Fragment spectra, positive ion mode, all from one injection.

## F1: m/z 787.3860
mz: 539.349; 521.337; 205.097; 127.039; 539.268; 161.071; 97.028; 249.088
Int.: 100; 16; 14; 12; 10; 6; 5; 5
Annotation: Unassigned. It comes off at 12.7 min.

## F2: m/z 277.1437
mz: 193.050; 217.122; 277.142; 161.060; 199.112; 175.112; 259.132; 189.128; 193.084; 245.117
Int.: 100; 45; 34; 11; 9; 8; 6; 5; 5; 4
ion: C10H9O4+ loss of C6H12; C14H17O2+ loss of C2H4O2; C16H21O4+ precursor; C10H9O2+ loss of C6H12O2; C14H15O+ loss of C2H6O3; C12H15O+ loss of C4H6O3; C16H19O3+ loss of H2O; C13H17O+ loss of C3H4O3; -; C15H17O3+ loss of CH4O
Annotation: Ion formula C16H21O4+; adduct and structure open. It comes off at 14.0 min.

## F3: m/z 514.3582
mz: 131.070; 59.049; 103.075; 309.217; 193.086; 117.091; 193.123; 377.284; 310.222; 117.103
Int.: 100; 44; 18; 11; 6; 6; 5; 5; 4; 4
ion: C6H11O3+; C3H7O+; C5H11O2+; -; C11H13O3+; C6H13O2+; C12H17O2+; -; -; -
Annotation: C24H52NO10+; most likely C24H48O10 as [M+NH4]+. No structure assigned. It comes off at 13.2 min.
Candidates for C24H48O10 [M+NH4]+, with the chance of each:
  CC(O)COC(C)COC(C)COC(C)COC(C)COC(C)COC(C)COC(C)C(=O)O (in silico): 16%
  CC(O)COC(C)COC(C)COC(C)C(=O)OC(C)COC(C)COC(C)COC(C)CO: 8%
  CC(O)COC(C)COC(C)COC(C)COC(C)COC(C)COC(C)COCCC(=O)O: 4%
  not listed: 72%

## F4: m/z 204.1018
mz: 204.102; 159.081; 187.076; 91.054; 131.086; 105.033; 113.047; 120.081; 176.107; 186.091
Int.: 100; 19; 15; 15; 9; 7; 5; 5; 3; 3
ion: C12H14NO2+ precursor; C11H11O+ loss of CH3NO; C12H11O2+ loss of NH3; C7H7+ loss of C5H7NO2; C10H11+ loss of C2H3NO2; C7H5O+ loss of C5H9NO; -; C8H10N+ loss of C4H4O2; C11H14NO+ loss of CO; C12H12NO+ loss of H2O
Annotation: C12H14NO2+; most likely C12H13NO2 as [M+H]+. No structure assigned. It comes off at 13.7 min.

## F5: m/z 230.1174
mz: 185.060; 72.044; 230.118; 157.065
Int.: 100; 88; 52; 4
ion: C12H9O2+ loss of C2H7N; C3H6NO+ loss of C11H10O; C14H16NO2+ precursor; C11H9O+ loss of C3H7NO
Annotation: C14H16NO2+; most likely C14H15NO2 as [M+H]+. No structure assigned. It comes off at 13.3 min.
Candidates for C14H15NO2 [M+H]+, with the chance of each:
  Cc1oc(-c2ccccc2)cc1C(=O)N(C)C (in silico): 15%
  not listed: 85%

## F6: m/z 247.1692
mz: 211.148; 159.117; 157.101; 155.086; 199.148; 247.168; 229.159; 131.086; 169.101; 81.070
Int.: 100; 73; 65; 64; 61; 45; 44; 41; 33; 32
ion: C16H19+ loss of 2 H2O; C12H15+ loss of C4H8O2; C12H13+ loss of C4H10O2; -; C15H19+ loss of CH4O2; C16H23O2+ precursor; C16H21O+ loss of H2O; C10H11+ loss of C6H12O2; C13H13+ loss of C3H10O2; C6H9+ loss of C10H14O2
Annotation: Ion formula C16H23O2+; adduct and structure open. It comes off at 13.5 min.

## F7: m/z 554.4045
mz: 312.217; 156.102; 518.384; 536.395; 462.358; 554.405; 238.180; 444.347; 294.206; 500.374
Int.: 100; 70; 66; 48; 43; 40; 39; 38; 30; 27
ion: C17H30NO4+; C8H14NO2+; C31H52NO5+ loss of 2 H2O; C31H54NO6+ loss of H2O; C28H48NO4+ loss of C3H8O3; C31H56NO7+ precursor; C14H24NO2+; C28H46NO3+ loss of C3H10O4; C17H28NO3+; C31H50NO4+ loss of 3 H2O
Annotation: Ion formula C31H56NO7+; adduct and structure open. It comes off at 12.5 min.

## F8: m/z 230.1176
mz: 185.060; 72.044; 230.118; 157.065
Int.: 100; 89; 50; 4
ion: C12H9O2+ loss of C2H7N; C3H6NO+ loss of C11H10O; C14H16NO2+ precursor; C11H9O+ loss of C3H7NO
Annotation: C14H16NO2+; most likely C14H15NO2 as [M+H]+. No structure assigned. It comes off at 13.3 min.
Candidates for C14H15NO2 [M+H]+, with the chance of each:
  Cc1oc(-c2ccccc2)cc1C(=O)N(C)C (in silico): 15%
  not listed: 85%

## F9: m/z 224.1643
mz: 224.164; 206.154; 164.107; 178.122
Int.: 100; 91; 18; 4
ion: C13H22NO2+ precursor; C13H20NO+ loss of H2O; C10H14NO+ loss of C3H8O; C11H16NO+ loss of C2H6O
Annotation: C13H22NO2+; most likely C13H21NO2 as [M+H]+. No structure assigned. It comes off at 12.6 min.

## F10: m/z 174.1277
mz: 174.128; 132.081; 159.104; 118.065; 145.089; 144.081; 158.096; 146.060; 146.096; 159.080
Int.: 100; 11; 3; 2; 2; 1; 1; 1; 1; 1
ion: C12H16N+ precursor; C9H10N+ loss of C3H6; C11H13N+•; C8H8N+ loss of C4H8; C10H11N+•; C10H10N+ loss of C2H6; C11H12N+ loss of CH4; -; -; -
Annotation: C12H15N, seen as [M+H]+. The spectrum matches 2,2,4-Trimethyl-1,2-dihydroquinoline, CC1=CC(C)(C)Nc2ccccc21 (MSI level 2). Class: Organoheterocyclic compounds / Quinolines and derivatives. It comes off at 14.0 min.

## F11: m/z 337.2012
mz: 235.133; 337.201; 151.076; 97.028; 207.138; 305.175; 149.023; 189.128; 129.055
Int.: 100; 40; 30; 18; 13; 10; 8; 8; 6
ion: C14H19O3+ loss of C5H10O2; C19H29O5+ precursor; C9H11O2+ loss of C10H18O3; C5H5O2+; C13H19O2+ loss of C6H10O3; C18H25O4+ loss of CH4O; C8H5O3+ loss of C11H24O2; C13H17O+ loss of C6H12O4; C6H9O3+
Annotation: Ion formula C19H29O5+; adduct and structure open. It comes off at 12.3 min.

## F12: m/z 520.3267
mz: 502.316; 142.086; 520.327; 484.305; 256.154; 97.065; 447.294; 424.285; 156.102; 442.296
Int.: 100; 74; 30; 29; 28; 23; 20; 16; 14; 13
ion: C29H44NO6+ loss of H2O; C7H12NO2+; C29H46NO7+ precursor; C29H42NO5+ loss of 2 H2O; C13H22NO4+; C6H9O+; -; C27H38NO3+ loss of C2H8O4; C8H14NO2+; C27H40NO4+ loss of C2H6O3
Annotation: Ion formula C29H46NO7+; adduct and structure open. It comes off at 13.7 min.

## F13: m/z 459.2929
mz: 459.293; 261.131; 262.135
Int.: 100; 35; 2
ion: C22H44NaO8+ precursor; C10H22NaO6+ loss of C12H22O2; -
Annotation: C22H44NaO8+; most likely C22H44O8 as [M+Na]+. No structure assigned. It comes off at 14.3 min.

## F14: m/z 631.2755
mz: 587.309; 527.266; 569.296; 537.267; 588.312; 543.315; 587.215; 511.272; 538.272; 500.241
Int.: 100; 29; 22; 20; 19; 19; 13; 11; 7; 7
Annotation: No annotation. It comes off at 13.4 min.

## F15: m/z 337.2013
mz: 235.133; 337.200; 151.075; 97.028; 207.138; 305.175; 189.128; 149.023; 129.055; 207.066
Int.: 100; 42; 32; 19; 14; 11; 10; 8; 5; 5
ion: C14H19O3+ loss of C5H10O2; C19H29O5+ precursor; C9H11O2+ loss of C10H18O3; C5H5O2+; C13H19O2+ loss of C6H10O3; C18H25O4+ loss of CH4O; C13H17O+ loss of C6H12O4; C8H5O3+ loss of C11H24O2; C6H9O3+; C11H11O4+ loss of C8H18O
Annotation: Ion formula C19H29O5+; adduct and structure open. It comes off at 12.3 min.

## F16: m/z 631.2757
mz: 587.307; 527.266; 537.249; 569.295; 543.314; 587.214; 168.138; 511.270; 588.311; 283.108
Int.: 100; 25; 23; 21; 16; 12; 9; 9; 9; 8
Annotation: Unassigned. It comes off at 13.1 min.

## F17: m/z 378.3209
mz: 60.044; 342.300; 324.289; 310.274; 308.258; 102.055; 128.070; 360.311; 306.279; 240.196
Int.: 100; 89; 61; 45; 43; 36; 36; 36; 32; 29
ion: C2H6NO+; C20H40NO3+ loss of 2 H2O; C20H38NO2+ loss of 3 H2O; C19H36NO2+ loss of CH8O3; C19H34NO2+ loss of CH10O3; C4H8NO2+; C6H10NO2+; C20H42NO4+ loss of H2O; C20H36NO+ loss of H8O4; -
Annotation: Ion formula C20H44NO5+; adduct and structure open. It comes off at 13.2 min.

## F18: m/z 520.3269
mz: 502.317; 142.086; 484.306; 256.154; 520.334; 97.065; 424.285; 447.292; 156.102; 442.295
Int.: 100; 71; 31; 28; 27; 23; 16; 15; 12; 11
ion: C29H44NO6+ loss of H2O; C7H12NO2+; C29H42NO5+ loss of 2 H2O; C13H22NO4+; -; C6H9O+; C27H38NO3+ loss of C2H8O4; -; C8H14NO2+; C27H40NO4+ loss of C2H6O3
Annotation: Ion formula C29H46NO7+; adduct and structure open. It comes off at 13.8 min.

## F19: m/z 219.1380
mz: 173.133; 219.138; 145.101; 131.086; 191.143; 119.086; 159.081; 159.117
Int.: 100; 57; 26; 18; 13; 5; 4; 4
ion: C13H17+ loss of CH2O2; C14H19O2+ precursor; C11H13+ loss of C3H6O2; C10H11+ loss of C4H8O2; C13H19O+ loss of CO; C9H11+ loss of C5H8O2; C11H11O+ loss of C3H8O; C12H15+ loss of C2H4O2
Annotation: Ion formula C14H19O2+; adduct and structure open. It comes off at 12.3 min.

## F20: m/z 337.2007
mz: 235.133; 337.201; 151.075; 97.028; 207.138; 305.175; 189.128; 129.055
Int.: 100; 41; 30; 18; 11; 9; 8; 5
ion: C14H19O3+ loss of C5H10O2; C19H29O5+ precursor; C9H11O2+ loss of C10H18O3; C5H5O2+; C13H19O2+ loss of C6H10O3; C18H25O4+ loss of CH4O; C13H17O+ loss of C6H12O4; C6H9O3+
Annotation: Ion formula C19H29O5+; adduct and structure open. It comes off at 12.4 min.

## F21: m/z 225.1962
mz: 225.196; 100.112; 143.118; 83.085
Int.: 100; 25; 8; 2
ion: C13H25N2O+ precursor; C6H14N+ loss of C7H11NO; C7H15N2O+ loss of C6H10; C6H11+ loss of C7H14N2O
Annotation: Ion formula C13H25N2O+; adduct and structure open. Class: Organic carbonic acids and derivatives. It comes off at 13.7 min.

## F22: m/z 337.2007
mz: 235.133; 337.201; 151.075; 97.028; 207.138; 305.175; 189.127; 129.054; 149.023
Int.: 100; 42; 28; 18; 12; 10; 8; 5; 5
ion: C14H19O3+ loss of C5H10O2; C19H29O5+ precursor; C9H11O2+ loss of C10H18O3; C5H5O2+; C13H19O2+ loss of C6H10O3; C18H25O4+ loss of CH4O; C13H17O+ loss of C6H12O4; C6H9O3+; C8H5O3+ loss of C11H24O2
Annotation: Ion formula C19H29O5+; adduct and structure open. It comes off at 12.5 min.

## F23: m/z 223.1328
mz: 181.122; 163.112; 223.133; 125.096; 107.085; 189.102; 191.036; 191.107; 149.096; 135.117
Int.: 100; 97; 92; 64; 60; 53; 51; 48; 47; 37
ion: C11H17O2+ loss of C2H2O; C11H15O+ loss of C2H4O2; C13H19O3+ precursor; C8H13O+ loss of C5H6O2; C8H11+ loss of C5H8O3; -; -; C12H15O2+ loss of CH4O; C10H13O+ loss of C3H6O2; C10H15+ loss of C3H4O3
Annotation: Ion formula C13H19O3+; adduct and structure open. It comes off at 12.4 min.

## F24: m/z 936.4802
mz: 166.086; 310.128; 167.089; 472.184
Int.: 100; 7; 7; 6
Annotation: No confident match or formula. It comes off at 13.4 min.

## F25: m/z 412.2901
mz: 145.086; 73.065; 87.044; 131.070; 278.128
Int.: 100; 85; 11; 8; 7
ion: C7H13O3+; C4H9O+; C4H7O2+; C6H11O3+; -
Annotation: C19H42NO8+; most likely C19H38O8 as [M+NH4]+. No structure assigned. It comes off at 12.7 min.

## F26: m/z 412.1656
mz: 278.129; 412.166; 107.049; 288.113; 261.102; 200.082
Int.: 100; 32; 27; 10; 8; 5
ion: C17H16N3O+ loss of C8H6O2; C25H22N3O3+ precursor; C7H7O+ hydroxybenzyl; C18H14N3O+ loss of C7H8O2; C17H13N2O+ loss of C8H9NO2; C11H10N3O+
Annotation: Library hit: Coelenteramide; C25H21N3O3; [M+H]+; OC(Cc1ccc(O)cc1)=Nc1ncc(-c2ccc(O)cc2)nc1Cc1ccccc1. It comes off at 12.9 min.

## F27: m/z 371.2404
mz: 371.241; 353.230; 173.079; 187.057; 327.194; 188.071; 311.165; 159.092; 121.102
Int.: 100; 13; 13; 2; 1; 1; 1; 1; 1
ion: C18H36NaO6+ precursor; C18H34NaO5+ loss of H2O; C6H14NaO4+ loss of C12H22O2; C6H12NaO5+ loss of C12H24O; -; -; -; -; -
Annotation: C18H36NaO6+; most likely C18H36O6 as [M+Na]+. No structure assigned. It comes off at 13.9 min.

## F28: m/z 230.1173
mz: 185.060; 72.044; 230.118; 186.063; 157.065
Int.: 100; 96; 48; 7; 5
ion: C12H9O2+ loss of C2H7N; C3H6NO+ loss of C11H10O; C14H16NO2+ precursor; -; C11H9O+ loss of C3H7NO
Annotation: C14H16NO2+; most likely C14H15NO2 as [M+H]+. No structure assigned. It comes off at 13.5 min.
Candidates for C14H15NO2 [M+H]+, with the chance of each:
  Cc1oc(-c2ccccc2)cc1C(=O)N(C)C (in silico): 15%
  not listed: 85%

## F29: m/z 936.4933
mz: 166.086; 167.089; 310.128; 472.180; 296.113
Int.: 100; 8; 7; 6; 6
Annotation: No confident match or formula. It comes off at 13.1 min.

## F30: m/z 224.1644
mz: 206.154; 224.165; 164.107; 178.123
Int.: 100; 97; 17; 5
ion: C13H20NO+ loss of H2O; C13H22NO2+ precursor; C10H14NO+ loss of C3H8O; C11H16NO+ loss of C2H6O
Annotation: C13H22NO2+; most likely C13H21NO2 as [M+H]+. No structure assigned. It comes off at 13.1 min.

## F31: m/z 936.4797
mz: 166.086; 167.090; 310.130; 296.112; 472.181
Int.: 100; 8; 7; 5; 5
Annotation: Not annotated. It comes off at 13.4 min.

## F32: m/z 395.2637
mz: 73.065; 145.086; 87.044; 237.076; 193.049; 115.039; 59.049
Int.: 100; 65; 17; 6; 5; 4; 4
ion: C4H9O+; C7H13O3+; C4H7O2+; -; -; C5H7O3+; C3H7O+
Annotation: Ion formula probably C19H39O8+. It comes off at 12.6 min.

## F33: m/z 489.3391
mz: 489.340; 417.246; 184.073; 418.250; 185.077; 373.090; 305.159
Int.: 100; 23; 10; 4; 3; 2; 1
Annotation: Unknown. It comes off at 14.1 min.

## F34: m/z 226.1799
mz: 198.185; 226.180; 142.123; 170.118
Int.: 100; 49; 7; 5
ion: C12H24NO+ loss of CO; C13H24NO2+ precursor; C8H16NO+ loss of C5H8O; C9H16NO2+ loss of C4H8
Annotation: Ion formula C13H24NO2+; adduct and structure open. Class: Fatty Acyls. It comes off at 12.8 min.

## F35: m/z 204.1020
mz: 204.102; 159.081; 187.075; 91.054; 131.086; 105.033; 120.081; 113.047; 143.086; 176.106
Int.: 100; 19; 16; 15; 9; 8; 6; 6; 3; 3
ion: C12H14NO2+ precursor; C11H11O+ loss of CH3NO; C12H11O2+ loss of NH3; C7H7+ loss of C5H7NO2; C10H11+ loss of C2H3NO2; C7H5O+ loss of C5H9NO; C8H10N+ loss of C4H4O2; -; C11H11+ loss of CH3NO2; C11H14NO+ loss of CO
Annotation: C12H14NO2+; most likely C12H13NO2 as [M+H]+. No structure assigned. It comes off at 13.7 min.

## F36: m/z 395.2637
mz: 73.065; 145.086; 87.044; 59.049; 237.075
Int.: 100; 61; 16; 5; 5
ion: C4H9O+; C7H13O3+; C4H7O2+; C3H7O+; -
Annotation: Ion formula probably C19H39O8+. It comes off at 12.6 min.

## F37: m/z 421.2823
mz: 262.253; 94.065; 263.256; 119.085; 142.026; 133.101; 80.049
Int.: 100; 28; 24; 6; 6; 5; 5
ion: C18H32N+ loss of C2H10NO5P; C6H8N+; -; C9H11+; C2H9NO4P+; C10H13+; C5H6N+
Annotation: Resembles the [M+H]+ spectrum of Sphingosyl PE (d18:1) (CCCCCCCCCCCCCC=CC(O)C(N)COP(=O)([O-])OCC[NH3+], m/z 423.2982); the precursor differs by -H2. Formula C20H41N2O5P, [M+H]+. Treat the relationship as a lead only. It comes off at 13.0 min.

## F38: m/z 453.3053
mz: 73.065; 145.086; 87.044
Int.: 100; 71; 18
ion: C4H9O+; C7H13O3+; C4H7O2+
Annotation: Ion formula probably C22H45O9+. Another ion of the same compound would help confirm this. It comes off at 14.1 min.

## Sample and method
Source given for the study: environmental samples
MS platform: Q Exactive
Study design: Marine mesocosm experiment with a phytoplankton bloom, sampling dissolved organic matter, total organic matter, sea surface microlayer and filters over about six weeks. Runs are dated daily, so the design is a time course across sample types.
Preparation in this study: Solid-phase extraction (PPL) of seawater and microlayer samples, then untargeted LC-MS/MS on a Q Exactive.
Setting: seaspray mesocosm
Extract: solid-phase extraction (PPL)
Material: total organic matter
Data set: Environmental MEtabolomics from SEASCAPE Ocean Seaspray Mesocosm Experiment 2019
